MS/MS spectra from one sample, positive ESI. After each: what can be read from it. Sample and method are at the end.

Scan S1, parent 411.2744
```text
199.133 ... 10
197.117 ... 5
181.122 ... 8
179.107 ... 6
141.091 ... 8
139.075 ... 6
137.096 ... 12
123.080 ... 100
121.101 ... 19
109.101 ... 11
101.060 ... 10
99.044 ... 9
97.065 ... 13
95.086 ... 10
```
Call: Best ion formula, uncertain: C23H39O6+. Observed at 9.4 min.
Fragment ions: 95.086 C7H11+ | 97.065 C6H9O+ | 99.044 C5H7O2+ | 101.060 C5H9O2+ | 109.101 C8H13+ | 139.075 C8H11O2+ | 141.091 C8H13O2+ | 179.107 C11H15O2+ | 181.122 C11H17O2+ | 197.117 C11H17O3+ | 199.133 C11H19O3+

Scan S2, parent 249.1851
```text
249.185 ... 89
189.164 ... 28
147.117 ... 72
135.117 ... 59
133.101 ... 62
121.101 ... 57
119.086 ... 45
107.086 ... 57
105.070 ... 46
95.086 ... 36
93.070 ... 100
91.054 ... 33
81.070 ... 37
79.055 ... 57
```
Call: The ion is C16H25O2+. Observed at 9.4 min.
Fragment ions: 79.055 C6H7+ loss of C10H18O2 | 81.070 C6H9+ loss of C10H16O2 | 91.054 C7H7+ loss of C9H18O2 | 93.070 C7H9+ loss of C9H16O2 | 95.086 C7H11+ loss of C9H14O2 | 105.070 C8H9+ loss of C8H16O2 | 107.086 C8H11+ loss of C8H14O2 | 119.086 C9H11+ loss of C7H14O2 | 135.117 C10H15+ loss of C6H10O2 | 147.117 C11H15+ loss of C5H10O2 | 189.164 C14H21+ loss of C2H4O2 | 249.185 C16H25O2+ (precursor)

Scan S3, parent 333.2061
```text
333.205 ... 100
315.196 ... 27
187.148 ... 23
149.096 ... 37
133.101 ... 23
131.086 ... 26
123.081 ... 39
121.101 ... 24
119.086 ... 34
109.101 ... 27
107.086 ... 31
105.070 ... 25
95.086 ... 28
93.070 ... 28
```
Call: The ion is C20H29O4+. Observed at 9.4 min.
Fragment ions: 93.070 C7H9+ | 95.086 C7H11+ | 105.070 C8H9+ | 107.086 C8H11+ | 109.101 C8H13+ | 119.086 C9H11+ | 131.086 C10H11+ | 149.096 C10H13O+ loss of C10H16O3 | 187.148 C14H19+ loss of C6H10O4 | 315.196 C20H27O3+ loss of H2O | 333.205 C20H29O4+ (precursor)

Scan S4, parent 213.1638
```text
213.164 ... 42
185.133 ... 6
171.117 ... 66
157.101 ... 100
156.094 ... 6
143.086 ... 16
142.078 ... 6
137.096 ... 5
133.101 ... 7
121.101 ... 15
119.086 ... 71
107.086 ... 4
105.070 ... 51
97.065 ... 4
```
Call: The ion is C16H21+. Observed at 9.6 min.
Fragment ions: 105.070 C8H9+ loss of C8H12 | 119.086 C9H11+ loss of C7H10 | 143.086 C11H11+ loss of C5H10 | 157.101 C12H13+ loss of C4H8 | 171.117 C13H15+ loss of C3H6 | 185.133 C14H17+ loss of C2H4 | 213.164 C16H21+ (precursor)

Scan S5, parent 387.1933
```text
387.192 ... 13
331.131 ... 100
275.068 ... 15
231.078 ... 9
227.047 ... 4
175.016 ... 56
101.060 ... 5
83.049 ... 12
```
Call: The ion is C21H32KO4+. This ion alone may not settle the call. Observed at 9.4 min.
Fragment ions: 83.049 C5H7O+ | 101.060 C5H9O2+ | 175.016 C8H8KO2+ | 227.047 C12H12KO2+ loss of C9H20O2 | 231.078 C12H16KO2+ loss of C9H16O2 | 275.068 C13H16KO4+ loss of C8H16 | 331.131 C17H24KO4+ loss of C4H8 | 387.192 C21H32KO4+ (precursor)

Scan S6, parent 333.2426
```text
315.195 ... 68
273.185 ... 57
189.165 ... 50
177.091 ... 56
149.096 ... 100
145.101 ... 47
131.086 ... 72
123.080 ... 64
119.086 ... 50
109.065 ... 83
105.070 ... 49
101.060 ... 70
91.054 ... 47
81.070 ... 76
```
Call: The ion is C21H33O3+. Observed at 9.6 min.
Fragment ions: 81.070 C6H9+ | 91.054 C7H7+ | 101.060 C5H9O2+ | 105.070 C8H9+ | 109.065 C7H9O+ | 119.086 C9H11+ | 131.086 C10H11+ | 145.101 C11H13+ loss of C10H20O3 | 149.096 C10H13O+ loss of C11H20O2 | 177.091 C11H13O2+ loss of C10H20O | 273.185 C18H25O2+ loss of C3H8O

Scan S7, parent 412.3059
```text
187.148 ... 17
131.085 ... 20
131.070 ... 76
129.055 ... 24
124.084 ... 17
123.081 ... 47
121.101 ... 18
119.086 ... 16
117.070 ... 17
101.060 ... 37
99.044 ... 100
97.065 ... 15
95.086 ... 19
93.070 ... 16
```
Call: Ion C23H42NO5+, likely [M+NH4]+ of C23H38O5; structure open. Observed at 9.5 min.
Fragment ions: 93.070 C7H9+ | 95.086 C7H11+ | 97.065 C6H9O+ | 99.044 C5H7O2+ | 101.060 C5H9O2+ | 117.070 C9H9+ | 119.086 C9H11+ | 129.055 C6H9O3+ | 131.070 C6H11O3+ | 131.085 C10H11+ | 187.148 C14H19+

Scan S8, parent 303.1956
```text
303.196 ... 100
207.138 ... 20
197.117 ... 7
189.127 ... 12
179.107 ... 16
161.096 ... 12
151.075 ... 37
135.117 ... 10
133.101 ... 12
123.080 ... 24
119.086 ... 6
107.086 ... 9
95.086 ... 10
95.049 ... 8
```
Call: The ion is C19H27O3+. Observed at 9.4 min.
Fragment ions: 95.049 C6H7O+ | 95.086 C7H11+ | 107.086 C8H11+ loss of C11H16O3 | 119.086 C9H11+ loss of C10H16O3 | 135.117 C10H15+ loss of C9H12O3 | 151.075 C9H11O2+ loss of C10H16O | 161.096 C11H13O+ loss of C8H14O2 | 179.107 C11H15O2+ loss of C8H12O | 189.127 C13H17O+ loss of C6H10O2 | 197.117 C11H17O3+ loss of C8H10 | 207.138 C13H19O2+ loss of C6H8O | 303.196 C19H27O3+ (precursor)

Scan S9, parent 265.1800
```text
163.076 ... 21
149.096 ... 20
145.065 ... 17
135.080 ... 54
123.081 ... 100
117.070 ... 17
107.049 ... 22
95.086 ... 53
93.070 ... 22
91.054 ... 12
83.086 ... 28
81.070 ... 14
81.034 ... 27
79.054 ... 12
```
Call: The ion is C16H25O3+. Observed at 9.6 min.
Fragment ions: 79.054 C6H7+ loss of C10H18O3 | 81.034 C5H5O+ loss of C11H20O2 | 81.070 C6H9+ loss of C10H16O3 | 83.086 C6H11+ loss of C10H14O3 | 91.054 C7H7+ loss of C9H18O3 | 93.070 C7H9+ loss of C9H16O3 | 95.086 C7H11+ loss of C9H14O3 | 107.049 C7H7O+ loss of C9H18O2 | 117.070 C9H9+ loss of C7H16O3 | 135.080 C9H11O+ loss of C7H14O2 | 145.065 C10H9O+ loss of C6H16O2 | 149.096 C10H13O+ loss of C6H12O2 | 163.076 C10H11O2+ loss of C6H14O

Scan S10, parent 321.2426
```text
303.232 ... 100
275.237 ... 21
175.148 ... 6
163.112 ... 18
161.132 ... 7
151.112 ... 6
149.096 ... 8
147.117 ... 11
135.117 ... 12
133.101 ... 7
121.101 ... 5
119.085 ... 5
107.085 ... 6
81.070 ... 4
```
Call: Ion C20H33O3+, likely [M+H]+ of C20H32O3; structure open. Observed at 9.5 min.
Fragment ions: 107.085 C8H11+ | 119.085 C9H11+ | 135.117 C10H15+ loss of C10H18O3 | 147.117 C11H15+ loss of C9H18O3 | 149.096 C10H13O+ loss of C10H20O2 | 151.112 C10H15O+ loss of C10H18O2 | 161.132 C12H17+ loss of C8H16O3 | 163.112 C11H15O+ loss of C9H18O2 | 175.148 C13H19+ loss of C7H14O3 | 275.237 C19H31O+ loss of CH2O2 | 303.232 C20H31O2+ loss of H2O
Possible structures for C20H32O3 [M+H]+ (probability): 12,15-Epoxy-13,14-dimethyloctadeca-12,14,16-trienoic acid, CC=Cc1oc(CCCCCCCCCCC(=O)O)c(C)c1C: 44% | 6-Oxocativic acid, CC1=CC(=O)C2C(C)(C)CCCC2(C)C1CCC(C)CC(=O)O: 6% | none of these: 50%

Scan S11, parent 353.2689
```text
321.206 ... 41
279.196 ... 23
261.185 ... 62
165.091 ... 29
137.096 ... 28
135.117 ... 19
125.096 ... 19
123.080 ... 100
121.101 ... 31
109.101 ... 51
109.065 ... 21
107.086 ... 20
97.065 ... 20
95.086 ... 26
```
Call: Ion C21H37O4+, likely [M+H]+ of C21H36O4; structure open. Observed at 9.5 min.
Fragment ions: 95.086 C7H11+ | 97.065 C6H9O+ | 107.086 C8H11+ | 109.065 C7H9O+ | 109.101 C8H13+ | 125.096 C8H13O+ | 135.117 C10H15+ | 165.091 C10H13O2+ loss of C11H24O2 | 279.196 C17H27O3+ loss of C4H10O

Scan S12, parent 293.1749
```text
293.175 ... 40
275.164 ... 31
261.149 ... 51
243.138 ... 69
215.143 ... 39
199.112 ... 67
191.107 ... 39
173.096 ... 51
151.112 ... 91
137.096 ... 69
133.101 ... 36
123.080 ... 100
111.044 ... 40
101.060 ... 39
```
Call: The ion is C17H25O4+. Observed at 9.7 min.
Fragment ions: 101.060 C5H9O2+ loss of C12H16O2 | 111.044 C6H7O2+ loss of C11H18O2 | 151.112 C10H15O+ loss of C7H10O3 | 173.096 C12H13O+ loss of C5H12O3 | 191.107 C12H15O2+ loss of C5H10O2 | 199.112 C14H15O+ loss of C3H10O3 | 215.143 C15H19O+ loss of C2H6O3 | 243.138 C16H19O2+ loss of CH6O2 | 261.149 C16H21O3+ loss of CH4O | 275.164 C17H23O3+ loss of H2O | 293.175 C17H25O4+ (precursor)

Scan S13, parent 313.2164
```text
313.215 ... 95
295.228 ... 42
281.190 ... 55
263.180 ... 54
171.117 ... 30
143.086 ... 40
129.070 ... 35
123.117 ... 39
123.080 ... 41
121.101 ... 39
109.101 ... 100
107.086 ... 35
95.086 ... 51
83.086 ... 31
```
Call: The ion is C21H29O2+. Observed at 9.6 min.
Fragment ions: 83.086 C6H11+ | 95.086 C7H11+ | 107.086 C8H11+ | 109.101 C8H13+ | 123.117 C9H15+ loss of C12H14O2 | 129.070 C10H9+ loss of C11H20O2 | 143.086 C11H11+ loss of C10H18O2 | 171.117 C13H15+ loss of C8H14O2 | 263.180 C20H23+ loss of CH6O2 | 281.190 C20H25O+ loss of CH4O | 313.215 C21H29O2+ (precursor)

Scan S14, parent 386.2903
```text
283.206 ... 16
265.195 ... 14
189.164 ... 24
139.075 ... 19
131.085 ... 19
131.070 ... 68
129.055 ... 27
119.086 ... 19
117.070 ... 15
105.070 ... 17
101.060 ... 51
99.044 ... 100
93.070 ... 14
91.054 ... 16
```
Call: Ion C21H40NO5+, likely [M+NH4]+ of C21H36O5; structure open. Observed at 9.6 min.
Fragment ions: 91.054 C7H7+ | 93.070 C7H9+ | 99.044 C5H7O2+ | 101.060 C5H9O2+ | 105.070 C8H9+ | 117.070 C9H9+ | 119.086 C9H11+ | 129.055 C6H9O3+ | 131.070 C6H11O3+ | 131.085 C10H11+ | 139.075 C8H11O2+ | 189.164 C14H21+ loss of C7H19NO5 | 283.206 C20H27O+ loss of CH13NO4

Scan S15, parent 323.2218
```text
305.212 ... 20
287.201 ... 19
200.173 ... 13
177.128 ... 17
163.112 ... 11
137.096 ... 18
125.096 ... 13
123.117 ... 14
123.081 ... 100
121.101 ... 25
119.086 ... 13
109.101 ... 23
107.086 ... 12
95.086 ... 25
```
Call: The ion is C19H31O4+. Observed at 9.8 min.
Fragment ions: 95.086 C7H11+ | 107.086 C8H11+ | 109.101 C8H13+ | 119.086 C9H11+ | 123.117 C9H15+ | 125.096 C8H13O+ loss of C11H18O3 | 163.112 C11H15O+ loss of C8H16O3 | 177.128 C12H17O+ loss of C7H14O3 | 287.201 C19H27O2+ loss of 2 H2O | 305.212 C19H29O3+ loss of H2O

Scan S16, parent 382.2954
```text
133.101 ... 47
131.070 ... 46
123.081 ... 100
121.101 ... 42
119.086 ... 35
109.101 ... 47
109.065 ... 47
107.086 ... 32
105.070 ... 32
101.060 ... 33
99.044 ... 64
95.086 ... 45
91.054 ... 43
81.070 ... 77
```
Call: The ion is C22H40NO4+. Observed at 9.7 min.
Fragment ions: 81.070 C6H9+ | 91.054 C7H7+ | 95.086 C7H11+ | 99.044 C5H7O2+ | 101.060 C5H9O2+ | 105.070 C8H9+ | 107.086 C8H11+ | 109.065 C7H9O+ | 109.101 C8H13+ | 119.086 C9H11+ | 131.070 C6H11O3+

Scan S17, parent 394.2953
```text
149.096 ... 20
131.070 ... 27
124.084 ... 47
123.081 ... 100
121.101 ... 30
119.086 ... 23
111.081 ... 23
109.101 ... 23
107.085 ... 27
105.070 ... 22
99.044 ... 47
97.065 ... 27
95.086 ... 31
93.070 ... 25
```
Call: The ion is C23H40NO4+. Observed at 9.8 min.
Fragment ions: 93.070 C7H9+ | 95.086 C7H11+ | 97.065 C6H9O+ | 99.044 C5H7O2+ | 105.070 C8H9+ | 107.085 C8H11+ | 109.101 C8H13+ | 111.081 C7H11O+ | 119.086 C9H11+ | 131.070 C6H11O3+ | 149.096 C10H13O+

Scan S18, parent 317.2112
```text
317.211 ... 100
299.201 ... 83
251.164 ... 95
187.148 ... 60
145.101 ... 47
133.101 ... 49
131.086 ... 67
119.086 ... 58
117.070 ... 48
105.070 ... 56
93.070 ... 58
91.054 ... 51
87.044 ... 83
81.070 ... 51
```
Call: The ion is C20H29O3+. Observed at 9.6 min.
Fragment ions: 81.070 C6H9+ | 87.044 C4H7O2+ | 91.054 C7H7+ | 93.070 C7H9+ | 105.070 C8H9+ | 117.070 C9H9+ | 119.086 C9H11+ loss of C11H18O3 | 131.086 C10H11+ loss of C10H18O3 | 145.101 C11H13+ loss of C9H16O3 | 187.148 C14H19+ loss of C6H10O3 | 251.164 C15H23O3+ loss of C5H6 | 299.201 C20H27O2+ loss of H2O | 317.211 C20H29O3+ (precursor)

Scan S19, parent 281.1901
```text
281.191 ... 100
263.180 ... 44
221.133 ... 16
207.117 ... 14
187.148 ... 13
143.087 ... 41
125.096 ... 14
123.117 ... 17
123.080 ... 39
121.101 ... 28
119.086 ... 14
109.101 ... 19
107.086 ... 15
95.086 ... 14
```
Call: The ion is C20H25O+. May be an in-source fragment of S13. Observed at 9.6 min.
Fragment ions: 95.086 C7H11+ loss of C13H14O | 107.086 C8H11+ loss of C12H14O | 109.101 C8H13+ loss of C12H12O | 119.086 C9H11+ loss of C11H14O | 123.117 C9H15+ loss of C11H10O | 125.096 C8H13O+ loss of C12H12 | 187.148 C14H19+ loss of C6H6O | 207.117 C16H15+ loss of C4H10O | 221.133 C17H17+ loss of C3H8O | 263.180 C20H23+ loss of H2O | 281.191 C20H25O+ (precursor)

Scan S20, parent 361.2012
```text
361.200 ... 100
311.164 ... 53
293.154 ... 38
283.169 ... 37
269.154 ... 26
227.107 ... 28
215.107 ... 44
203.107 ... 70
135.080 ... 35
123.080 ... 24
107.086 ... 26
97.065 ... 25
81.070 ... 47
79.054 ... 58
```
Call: The ion is C21H29O5+. Observed at 9.5 min.
Fragment ions: 79.054 C6H7+ | 81.070 C6H9+ | 97.065 C6H9O+ | 107.086 C8H11+ | 135.080 C9H11O+ | 203.107 C13H15O2+ loss of C8H14O3 | 215.107 C14H15O2+ loss of C7H14O3 | 227.107 C15H15O2+ loss of C6H14O3 | 269.154 C18H21O2+ loss of C3H8O3 | 283.169 C19H23O2+ loss of C2H6O3 | 293.154 C20H21O2+ loss of CH8O3 | 311.164 C20H23O3+ loss of CH6O2 | 361.200 C21H29O5+ (precursor)

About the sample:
Source: Pseudo-nitzschia cuspidata
Acquired on: Q Exactive
Method: Q Exactive
Treatment: jasmonic acid
Dataset: 220420 PcuspJA EnvMetabOrbi
Repository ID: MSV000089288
